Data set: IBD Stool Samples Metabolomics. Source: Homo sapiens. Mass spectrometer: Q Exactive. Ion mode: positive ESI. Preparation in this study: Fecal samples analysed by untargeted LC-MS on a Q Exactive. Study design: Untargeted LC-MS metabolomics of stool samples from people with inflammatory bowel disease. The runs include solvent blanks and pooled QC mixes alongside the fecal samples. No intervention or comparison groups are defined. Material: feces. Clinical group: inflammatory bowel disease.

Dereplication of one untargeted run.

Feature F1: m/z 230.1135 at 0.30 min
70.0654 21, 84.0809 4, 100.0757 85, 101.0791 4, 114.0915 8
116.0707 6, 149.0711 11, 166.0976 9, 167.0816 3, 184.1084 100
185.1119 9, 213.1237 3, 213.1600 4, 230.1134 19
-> Composition C9H16N3O4+; not identified further.
Peak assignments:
m/z 70.0654 C4H8N+
m/z 100.0757 C5H10NO+
m/z 114.0915 C6H12NO+
m/z 116.0707 C5H10NO2+
m/z 149.0711 C8H9N2O+
m/z 166.0976 C8H12N3O+
m/z 184.1084 C8H14N3O2+
m/z 230.1134 precursor

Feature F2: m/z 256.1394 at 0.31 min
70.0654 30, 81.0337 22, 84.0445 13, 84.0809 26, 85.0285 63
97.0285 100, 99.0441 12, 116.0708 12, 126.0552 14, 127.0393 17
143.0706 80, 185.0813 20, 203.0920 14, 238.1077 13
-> Composition C9H22NO7+; not identified further.
Peak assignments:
m/z 81.0337 C5H5O+
m/z 85.0285 C4H5O2+
m/z 97.0285 C5H5O2+
m/z 99.0441 C5H7O2+
m/z 127.0393 C6H7O3+
m/z 143.0706 C7H11O3+
m/z 185.0813 C9H13O4+
m/z 203.0920 C9H15O5+

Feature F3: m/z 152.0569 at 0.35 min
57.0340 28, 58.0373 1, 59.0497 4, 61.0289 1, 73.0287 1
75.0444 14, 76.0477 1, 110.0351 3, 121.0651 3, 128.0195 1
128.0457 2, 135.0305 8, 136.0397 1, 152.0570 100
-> Composition C5H6N5O+; not identified further.
Peak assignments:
m/z 110.0351 C4H4N3O+
m/z 135.0305 C5H3N4O+
m/z 152.0570 precursor

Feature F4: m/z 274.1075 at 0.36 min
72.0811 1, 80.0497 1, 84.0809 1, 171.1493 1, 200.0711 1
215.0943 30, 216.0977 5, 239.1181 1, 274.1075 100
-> C15H16NO4+ fits the precursor and fragments; [M+H]+ of C15H15NO4. Structure not assigned.
Peak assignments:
m/z 72.0811 C4H10N+
m/z 215.0943 C13H13NO2+•
m/z 274.1075 precursor

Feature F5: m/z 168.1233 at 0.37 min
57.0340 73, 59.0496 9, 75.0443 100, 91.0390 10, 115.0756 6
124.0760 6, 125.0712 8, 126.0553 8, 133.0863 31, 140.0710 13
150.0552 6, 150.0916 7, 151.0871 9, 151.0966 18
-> Ion C6H18NO4+, likely [M+NH4]+ of C6H14O4; structure open.
Peak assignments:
m/z 57.0340 C3H5O+
m/z 59.0496 C3H7O+
m/z 75.0443 C3H7O2+
m/z 91.0390 C3H7O3+
m/z 115.0756 C6H11O2+
m/z 133.0863 C6H13O3+
m/z 151.0966 C6H15O4+

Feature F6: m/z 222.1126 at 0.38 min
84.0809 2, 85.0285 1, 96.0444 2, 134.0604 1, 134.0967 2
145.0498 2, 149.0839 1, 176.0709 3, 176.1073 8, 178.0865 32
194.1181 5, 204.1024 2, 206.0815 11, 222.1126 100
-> Ion C12H16NO3+, likely [M+H]+ of C12H15NO3; structure open.
Peak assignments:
m/z 84.0809 C5H10N+
m/z 85.0285 C4H5O2+
m/z 96.0444 C5H6NO+
m/z 134.0604 C8H8NO+
m/z 134.0967 C9H12N+
m/z 176.0709 C10H10NO2+
m/z 176.1073 C11H14NO+
m/z 178.0865 C10H12NO2+
m/z 194.1181 C11H16NO2+
m/z 204.1024 C12H14NO2+
m/z 206.0815 C11H12NO3+
m/z 222.1126 precursor

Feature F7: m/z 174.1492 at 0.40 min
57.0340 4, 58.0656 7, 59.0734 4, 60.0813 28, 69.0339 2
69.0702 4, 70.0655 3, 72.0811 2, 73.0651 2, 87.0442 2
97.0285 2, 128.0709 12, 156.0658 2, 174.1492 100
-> Composition C9H20NO2+; not identified further.
Peak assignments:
m/z 57.0340 C3H5O+
m/z 58.0656 C3H8N+
m/z 60.0813 C3H10N+
m/z 69.0339 C4H5O+
m/z 69.0702 C5H9+
m/z 70.0655 C4H8N+
m/z 72.0811 C4H10N+
m/z 73.0651 C4H9O+
m/z 87.0442 C4H7O2+
m/z 174.1492 precursor

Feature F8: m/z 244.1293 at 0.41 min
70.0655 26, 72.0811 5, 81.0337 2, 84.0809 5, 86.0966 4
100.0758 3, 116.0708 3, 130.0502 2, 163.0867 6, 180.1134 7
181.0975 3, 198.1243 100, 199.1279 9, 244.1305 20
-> Composition C10H18N3O4+; not identified further. Class: Carboxylic acids and derivatives.
Peak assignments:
m/z 70.0655 C4H8N+
m/z 72.0811 C4H10N+
m/z 84.0809 C5H10N+
m/z 86.0966 C5H12N+
m/z 163.0867 C9H11N2O+
m/z 180.1134 C9H14N3O+
m/z 198.1243 C9H16N3O2+
m/z 244.1305 precursor

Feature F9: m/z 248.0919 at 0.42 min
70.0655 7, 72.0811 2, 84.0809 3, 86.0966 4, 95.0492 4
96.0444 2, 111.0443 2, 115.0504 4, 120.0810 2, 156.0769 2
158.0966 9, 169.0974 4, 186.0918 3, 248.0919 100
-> Composition C13H14NO4+; not identified further.
Peak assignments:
m/z 70.0655 C4H8N+
m/z 84.0809 C5H10N+
m/z 95.0492 C6H7O+
m/z 96.0444 C5H6NO+
m/z 111.0443 C6H7O2+
m/z 120.0810 C8H10N+
m/z 158.0966 C11H12N+
m/z 186.0918 C12H12NO+
m/z 248.0919 precursor

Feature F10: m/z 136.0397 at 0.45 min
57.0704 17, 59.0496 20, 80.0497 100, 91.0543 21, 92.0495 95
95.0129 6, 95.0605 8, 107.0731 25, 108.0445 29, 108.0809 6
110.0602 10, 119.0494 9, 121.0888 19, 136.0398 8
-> Composition C7H6NO2+; not identified further.
Peak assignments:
m/z 80.0497 C5H6N+
m/z 92.0495 C6H6N+
m/z 95.0129 C5H3O2+
m/z 108.0445 C6H6NO+
m/z 136.0398 precursor
Ranked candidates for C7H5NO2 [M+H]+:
0.04 1H-pyrano[3,2-b]pyrrol-5-one, O=c1ccc2[nH]ccc2o1
0.04 1H-pyrano[3,4-b]pyrrol-7-one, O=c1occc2cc[nH]c12
0.03 O=c1ccc2c[nH]cc2o1 (in silico)
0.89 none of these

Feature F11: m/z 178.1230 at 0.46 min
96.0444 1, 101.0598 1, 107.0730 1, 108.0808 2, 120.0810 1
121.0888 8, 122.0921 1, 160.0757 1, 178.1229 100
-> Composition C11H16NO+; not identified further.
Peak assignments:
m/z 96.0444 C5H6NO+
m/z 107.0730 C7H9N+•
m/z 108.0808 C7H10N+
m/z 120.0810 C8H10N+
m/z 121.0888 C8H11N+•
m/z 178.1229 precursor

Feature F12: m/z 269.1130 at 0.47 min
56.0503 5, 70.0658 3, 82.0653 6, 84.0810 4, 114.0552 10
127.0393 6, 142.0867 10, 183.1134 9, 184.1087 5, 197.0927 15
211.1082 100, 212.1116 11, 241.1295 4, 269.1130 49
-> Ion C12H17N2O5+, likely [M+H]+ of C12H16N2O5; structure open.
Peak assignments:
m/z 56.0503 C3H6N+
m/z 82.0653 C5H8N+
m/z 84.0810 C5H10N+
m/z 114.0552 C5H8NO2+
m/z 127.0393 C6H7O3+
m/z 142.0867 C7H12NO2+
m/z 183.1134 C9H15N2O2+
m/z 197.0927 C9H13N2O3+
m/z 211.1082 C10H15N2O3+
m/z 269.1130 precursor

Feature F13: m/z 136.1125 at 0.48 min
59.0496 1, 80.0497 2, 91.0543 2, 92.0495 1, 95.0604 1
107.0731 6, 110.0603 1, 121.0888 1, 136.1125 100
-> Composition C9H14N+; not identified further.
Peak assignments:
m/z 80.0497 C5H6N+
m/z 91.0543 C7H7+
m/z 92.0495 C6H6N+
m/z 107.0731 C7H9N+•
m/z 136.1125 precursor

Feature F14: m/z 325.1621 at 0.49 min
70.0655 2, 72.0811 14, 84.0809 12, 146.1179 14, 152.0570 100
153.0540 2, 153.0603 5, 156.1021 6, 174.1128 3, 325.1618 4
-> Putatively Valacyclovir (C13H20N6O4, [M+H]+): CC(C)C(N)C(=O)OCCOCn1cnc2c(=O)nc(N)[nH]c21.
Peak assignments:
m/z 72.0811 C4H10N+ valine immonium
m/z 84.0809 C5H10N+
m/z 146.1179 C7H16NO2+ from *CCOC(=O)C(N)C(C)C
m/z 152.0570 C5H6N5O+ protonated guanine
m/z 156.1021 C8H14NO2+
m/z 174.1128 C8H16NO3+ from *COCCOC(=O)C(N)C(C)C
m/z 325.1618 precursor

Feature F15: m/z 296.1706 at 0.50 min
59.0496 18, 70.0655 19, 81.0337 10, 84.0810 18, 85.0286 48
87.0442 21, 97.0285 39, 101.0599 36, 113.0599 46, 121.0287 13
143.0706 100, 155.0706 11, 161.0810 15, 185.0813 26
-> Composition C12H26NO7+; not identified further.
Peak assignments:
m/z 59.0496 C3H7O+
m/z 81.0337 C5H5O+
m/z 85.0286 C4H5O2+
m/z 87.0442 C4H7O2+
m/z 97.0285 C5H5O2+
m/z 101.0599 C5H9O2+
m/z 113.0599 C6H9O2+
m/z 121.0287 C7H5O2+
m/z 143.0706 C7H11O3+
m/z 155.0706 C8H11O3+
m/z 161.0810 C7H13O4+
m/z 185.0813 C9H13O4+

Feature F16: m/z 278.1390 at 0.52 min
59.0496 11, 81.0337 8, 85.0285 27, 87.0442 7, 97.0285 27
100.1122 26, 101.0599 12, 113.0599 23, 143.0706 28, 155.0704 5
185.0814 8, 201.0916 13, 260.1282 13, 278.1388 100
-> Ion C15H20NO4+, likely [M+H]+ of C15H19NO4; structure open.
Peak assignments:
m/z 59.0496 C3H7O+
m/z 81.0337 C5H5O+
m/z 85.0285 C4H5O2+
m/z 87.0442 C4H7O2+
m/z 97.0285 C5H5O2+
m/z 100.1122 C6H14N+
m/z 101.0599 C5H9O2+
m/z 113.0599 C6H9O2+
m/z 143.0706 C7H11O3+
m/z 155.0704 C8H11O3+
m/z 185.0814 C9H13O4+
m/z 201.0916 C13H13O2+
m/z 260.1282 C15H18NO3+
m/z 278.1388 precursor

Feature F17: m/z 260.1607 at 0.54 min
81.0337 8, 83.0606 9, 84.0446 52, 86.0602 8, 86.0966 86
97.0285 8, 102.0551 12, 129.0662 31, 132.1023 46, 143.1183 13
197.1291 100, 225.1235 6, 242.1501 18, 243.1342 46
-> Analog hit: gamma-Glutamylleucine | CC(C)CC(N=C(O)CCC(N)C(=O)O)C(=O)O | [M+H]+ | delta -0.9840 | +HN -O. That gives C11H21N3O4 ([M+H]+). The link is tentative.
Peak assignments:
m/z 83.0606 C4H7N2+
m/z 84.0446 C4H6NO+
m/z 86.0602 C4H8NO+
m/z 86.0966 C5H12N+
m/z 102.0551 C4H8NO2+
m/z 129.0662 C5H9N2O2+
m/z 132.1023 C6H14NO2+
m/z 197.1291 C10H17N2O2+
m/z 242.1501 C11H20N3O3+
m/z 243.1342 C11H19N2O4+

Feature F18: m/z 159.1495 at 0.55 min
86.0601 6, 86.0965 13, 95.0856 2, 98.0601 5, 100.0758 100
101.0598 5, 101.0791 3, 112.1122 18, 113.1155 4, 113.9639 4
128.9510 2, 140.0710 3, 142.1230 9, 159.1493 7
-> Ion C8H19N2O+, likely [M+H]+ of C8H18N2O; structure open.
Peak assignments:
m/z 86.0601 C4H8NO+
m/z 86.0965 C5H12N+
m/z 100.0758 C5H10NO+
m/z 112.1122 C7H14N+
m/z 142.1230 C8H16NO+
m/z 159.1493 precursor

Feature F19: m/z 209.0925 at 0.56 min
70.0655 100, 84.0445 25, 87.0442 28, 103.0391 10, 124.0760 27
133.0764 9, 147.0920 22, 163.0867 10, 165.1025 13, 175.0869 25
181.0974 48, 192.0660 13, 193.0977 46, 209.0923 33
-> Composition C10H13N2O3+; not identified further.
Peak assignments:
m/z 70.0655 C4H8N+
m/z 84.0445 C4H6NO+
m/z 87.0442 C4H7O2+
m/z 103.0391 C4H7O3+
m/z 124.0760 C7H10NO+
m/z 133.0764 C8H9N2+
m/z 147.0920 C9H11N2+
m/z 163.0867 C9H11N2O+
m/z 165.1025 C9H13N2O+
m/z 181.0974 C9H13N2O2+
m/z 192.0660 C10H10NO3+
m/z 209.0923 precursor

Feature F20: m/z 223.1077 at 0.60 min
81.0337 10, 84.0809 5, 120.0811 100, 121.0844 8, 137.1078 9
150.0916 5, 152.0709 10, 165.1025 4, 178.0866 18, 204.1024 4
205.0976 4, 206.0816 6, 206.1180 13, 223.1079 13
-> Ion C11H15N2O3+, likely [M+H]+ of C11H14N2O3; structure open.
Peak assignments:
m/z 81.0337 C5H5O+
m/z 84.0809 C5H10N+
m/z 120.0811 C8H10N+
m/z 137.1078 C8H13N2+
m/z 150.0916 C9H12NO+
m/z 152.0709 C8H10NO2+
m/z 178.0866 C10H12NO2+
m/z 205.0976 C11H13N2O2+
m/z 206.0816 C11H12NO3+
m/z 223.1079 precursor
Ranked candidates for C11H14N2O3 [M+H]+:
0.48 Glycyl-phenylalanine, NCC(=O)NC(Cc1ccccc1)C(=O)O
0.52 none of these
